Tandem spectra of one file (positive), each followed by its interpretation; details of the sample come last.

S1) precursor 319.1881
257.1519 (100, C17H21O2+), 319.1882 (41, C19H27O4+ precursor), 109.1004 (24, C8H13+), 277.1780 (23, C17H25O3+), 137.0951 (21, C9H13O+), 231.1002 (17, C14H15O3+), 95.0849 (12, C7H11+), 173.0948 (11, C12H13O+), 173.0586 (11, C11H9O2+), 235.0947 (10, C13H15O4+), 213.1258 (10, C15H17O+), 301.1775 (9, C19H25O3+), 189.1261 (9, C13H17O+), 231.1357 (8, C15H19O2+)
-> Composition C19H27O4+; not identified further. RT = 8.2 min

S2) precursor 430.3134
89.0592 (100), 147.0795 (85, C10H11O+), 395.2785 (43), 289.2144 (40), 133.0851 (40), 297.1678 (36), 191.1054 (36, C12H15O2+), 121.0640 (29, C8H9O+), 83.0851 (27, C6H11+), 87.0436 (21, C4H7O2+), 125.1317 (19, C9H17+), 245.1885 (17), 177.1111 (17), 271.1524 (15, C14H23O5+)
-> C23H44NO6+; most likely C23H40O6 as [M+NH4]+. No structure assigned. RT = 8.2 min

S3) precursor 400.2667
365.2299 (100, C21H33O5+), 139.1107 (87, C9H15O+), 121.0639 (72, C8H9O+), 157.1213 (63, C9H17O2+), 209.1158 (38, C12H17O3+), 227.1263 (32, C12H19O4+), 97.0641 (32, C6H9O+), 165.0899 (30, C10H13O2+), 97.1005 (24, C7H13+), 121.1003 (21, C9H13+), 111.1161 (20, C8H15+), 89.0591 (18), 183.1367 (17, C11H19O2+), 133.0850 (16)
-> Composition C21H38NO6+; not identified further. RT = 8.2 min

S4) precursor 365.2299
121.0640 (100, C8H9O+), 365.2300 (96, C21H33O5+ precursor), 99.0434 (56, C5H7O2+), 139.1108 (37, C9H15O+), 97.1006 (29, C7H13+), 89.0592 (26), 347.2195 (24, C21H31O4+), 183.1368 (23, C11H19O2+), 93.0693 (22, C7H9+), 121.1003 (21, C9H13+), 133.0850 (20), 165.0900 (19, C10H13O2+), 165.0536 (18, C9H9O3+), 303.1936 (17, C19H27O3+)
-> Composition C21H33O5+; not identified further. Possibly an in-source product of S3. RT = 8.2 min

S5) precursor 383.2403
121.0640 (100, C8H9O+), 139.1109 (97, C9H15O+), 365.2303 (74, C21H33O5+), 157.1214 (51, C9H17O2+), 97.0642 (38, C6H9O+), 97.1006 (35, C7H13+), 165.0900 (34, C10H13O2+), 121.1004 (27, C9H13+), 89.0592 (25), 99.0434 (25, C5H7O2+), 209.1158 (24, C12H17O3+), 227.1262 (22, C12H19O4+), 111.1161 (21, C8H15+), 93.0693 (20, C7H9+)
-> Composition C21H35O6+; not identified further. RT = 8.2 min

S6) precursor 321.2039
321.2036 (100, C19H29O4+ precursor), 121.0640 (92, C8H9O+), 223.0951 (40, C12H15O4+), 83.0851 (39, C6H11+), 209.0795 (31, C11H13O4+), 177.0899 (29, C11H13O2+), 103.0383 (23, C4H7O3+), 121.0276 (22, C7H5O2+), 303.1935 (21, C19H27O3+), 107.0484 (18, C7H7O+), 147.0795 (17, C10H11O+), 121.1003 (16, C9H13+), 135.0795 (11, C9H11O+), 165.0899 (10, C10H13O2+)
-> Composition C19H29O4+; not identified further. RT = 8.2 min

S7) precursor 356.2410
321.2042 (100, C19H29O4+), 113.0954 (44, C7H13O+), 157.1214 (23, C9H17O2+), 111.1162 (20, C8H15+), 121.0640 (18, C8H9O+), 209.0796 (17), 165.0901 (11, C10H13O2+), 139.1109 (11, C9H15O+), 83.0851 (10, C6H11+), 95.0849 (10, C7H11+), 223.0952 (10), 303.1936 (9, C19H27O3+), 97.1006 (8, C7H13+), 237.1469 (5, C14H21O3+)
-> Composition C19H34NO5+; not identified further. Likely class: Organooxygen compounds. RT = 8.2 min

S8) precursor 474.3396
89.0592 (100), 147.0795 (85, C10H11O+), 133.0851 (76), 289.2144 (40), 191.1054 (32, C12H15O2+), 439.3058 (26), 121.0640 (22, C8H9O+), 83.0851 (19, C6H11+), 245.1885 (19, C17H25O+), 87.0436 (16, C4H7O2+), 161.0951 (15, C11H13O+), 341.1938 (15), 235.1315 (13, C14H19O3+), 149.0952 (12, C10H13O+)
-> C25H48NO7+; most likely C25H44O7 as [M+NH4]+. No structure assigned. Likely class: Benzene and substituted derivatives. RT = 8.3 min

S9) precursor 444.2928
409.2560 (100, C23H37O6+), 165.0899 (77, C10H13O2+), 121.0640 (70, C8H9O+), 139.1108 (63, C9H15O+), 271.1523 (47, C14H23O5+), 115.0858 (47), 183.1367 (39, C11H19O2+), 89.0591 (34, C4H9O2+), 157.1213 (28, C9H17O2+), 97.0642 (26, C6H9O+), 97.1005 (23, C7H13+), 121.1003 (21, C9H13+), 99.0434 (21, C5H7O2+), 133.0849 (18, C6H13O3+)
-> C23H42NO7+; most likely C23H38O7 as [M+NH4]+. No structure assigned. RT = 8.3 min

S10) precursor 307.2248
209.1159 (100, C12H17O3+), 121.0640 (91, C8H9O+), 147.0795 (42, C10H11O+), 223.1315 (23, C13H19O3+), 135.0795 (15, C9H11O+), 89.0592 (13), 119.0848 (8, C9H11+), 289.2250 (8), 161.0951 (8, C11H13O+), 107.0484 (7, C7H7O+), 191.1054 (7, C12H15O2+), 91.0536 (5, C7H7+), 243.1727 (4, C17H23O+), 163.1108 (4, C11H15O+)
-> Composition C19H31O3+; not identified further. RT = 8.3 min

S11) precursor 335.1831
335.1830 (100, C19H27O5+ precursor), 121.0277 (60, C7H5O2+), 191.1054 (47, C12H15O2+), 317.1729 (40, C19H25O4+), 317.2097 (38), 223.0588 (33, C11H11O5+), 163.1108 (32, C11H15O+), 121.1004 (22, C9H13+), 97.1006 (20, C7H13+), 107.0485 (20, C7H7O+), 299.1987 (18), 147.0795 (18, C10H11O+), 215.1418 (17, C15H19O+), 135.1160 (15, C10H15+)
-> Composition C19H27O5+; not identified further. RT = 8.3 min

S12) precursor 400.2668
365.2301 (100, C21H33O5+), 121.0640 (43, C8H9O+), 111.1161 (38, C8H15+), 113.0954 (27, C7H13O+), 209.1159 (27, C12H17O3+), 157.1214 (23, C9H17O2+), 281.1730 (21, C16H25O4+), 139.1109 (17, C9H15O+), 89.0592 (15), 165.0900 (15, C10H13O2+), 133.0851 (13), 227.1262 (9, C12H19O4+), 83.0852 (9, C6H11+), 121.1004 (8, C9H13+)
-> Composition C21H38NO6+; not identified further. RT = 8.3 min

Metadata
Source given for the study: environmental samples
Mass spectrometer: Q Exactive
Sample metadata: setting: BEAST 2018 mesocosm experiment; extract: PPL solid-phase extraction; material: seawater dissolved organic matter; bloom: 3
Study: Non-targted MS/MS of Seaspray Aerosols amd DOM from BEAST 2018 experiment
Tags: DOM, Seaspray, Aerosol
MassIVE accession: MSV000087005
